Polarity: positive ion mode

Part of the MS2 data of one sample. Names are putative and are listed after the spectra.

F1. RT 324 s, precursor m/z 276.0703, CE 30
65.9949 13 CHNNaO+
93.0835 14
95.1256 13
129.0541 14 C6H9O3+ (loss of C3H2N5NaO)
165.1361 14
188.2029 13
216.0488 98 C7H7N5NaO2+ (loss of C2H4O2)
223.9523 14
276.0700 999 C9H11N5NaO4+ precursor
F2. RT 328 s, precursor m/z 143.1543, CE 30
68.0502 22
72.0814 999 C4H10N+ (loss of C4H9N)
97.0764 179
126.1277 447 C8H16N+ (loss of NH3)
143.1542 57 C8H19N2+ precursor
F3. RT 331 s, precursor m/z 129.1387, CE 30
58.0658 223 C3H8N+ (loss of C4H9N)
70.0658 92 C4H8N+ (loss of C3H9N)
72.0813 80 C4H10N+ (loss of C3H7N)
84.0813 407 C5H10N+ (loss of C2H7N)
100.0760 45
112.1123 999 C7H14N+ (loss of NH3)
129.1386 319 C7H17N2+ precursor
F4. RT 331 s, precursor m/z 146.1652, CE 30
58.0658 74 C3H8N+ (loss of C4H12N2)
72.0814 999 C4H10N+ (piece *CCCCN)
75.0923 42 C3H11N2+ (loss of C4H9N)
84.0813 69
112.1123 242
129.1387 73 C7H17N2+ (loss of NH3)
146.1651 37 C7H20N3+ precursor
F5. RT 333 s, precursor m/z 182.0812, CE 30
65.9344 20
82.9020 22
91.0547 73 C7H7+ (loss of C2H5NO3)
95.0496 40 C6H7O+ (loss of C3H5NO2)
95.9774 20
119.0493 258 C8H7O+ (loss of CH5NO2)
123.0441 391 C7H7O2+ (loss of C2H5NO)
134.0938 24
136.0756 999 C8H10NO+ (loss of CH2O2)
147.0441 177 C9H7O2+ (loss of H2O + NH3)
157.0314 23
165.0545 355 C9H9O3+ (loss of NH3)
166.9855 48
182.0807 29 C9H12NO3+ precursor
F6. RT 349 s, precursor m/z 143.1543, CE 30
72.0814 999 C4H10N+ (loss of C4H9N)
97.0763 47
126.1278 442 C8H16N+ (loss of NH3)
143.1542 51 C8H19N2+ precursor
F7. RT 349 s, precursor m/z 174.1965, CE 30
72.0814 999 C4H10N+ (loss of C5H14N2)
84.0814 108 C5H10N+ (loss of C4H14N2)
86.0970 390 C5H12N+ (loss of C4H12N2)
101.1077 24
103.1233 23
132.0807 39
140.1433 104
157.1699 73 C9H21N2+ (loss of NH3)
174.1965 119 C9H24N3+ precursor
F8. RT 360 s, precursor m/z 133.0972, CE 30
58.0658 46 C3H8N+ (loss of C2H5NO2)
70.0658 999 C4H8N+ (loss of CH5NO2)
86.0606 301 C4H8NO+ (loss of CH5NO)
88.0221 138
88.0762 145 C4H10NO+ (loss of CH3NO)
98.0604 430 C5H8NO+ (loss of H2O + NH3)
115.0868 149 C5H11N2O+ (loss of H2O)
116.0707 48 C5H10NO2+ (loss of NH3)

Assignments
F1 (276.0703): C9H11N5NaO4+; most likely C9H11N5O4 as [M+Na]+. No structure assigned. Likely class: Pteridines and derivatives. Another ion of the same compound would help confirm this.
F2 (143.1543): Ion formula C8H19N2+; adduct and structure open.
F3 (129.1387): C7H17N2+; most likely C7H16N2 as [M+H]+. No structure assigned.
Structure candidates for C7H16N2 [M+H]+, most likely first: 3-pyrrolidin-1-ylpropan-1-amine, NCCCN1CCCC1 (0.23); something else (0.77)
F4 (146.1652): spermidine, C7H19N3, [M+H]+, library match (level 2). SMILES NCCCCNCCCN
F5 (182.0812): Putatively Tyrosine (C9H11NO3, [M+H]+): NC(Cc1ccc(O)cc1)C(=O)O
F6 (143.1543): Ion formula C8H19N2+; adduct and structure open.
F7 (174.1965): C9H24N3+; most likely C9H23N3 as [M+H]+. No structure assigned.
Structure candidates for C9H23N3 [M+H]+, most likely first: 1-N-(4-aminobutyl)pentane-1,4-diamine, CC(N)CCCNCCCCN (0.15); N'-(4-aminobutyl)pentane-1,5-diamine, NCCCCCNCCCCN (0.15); something else (0.70)
F8 (133.0972): C5H13N2O2+; most likely C5H12N2O2 as [M+H]+. No structure assigned.
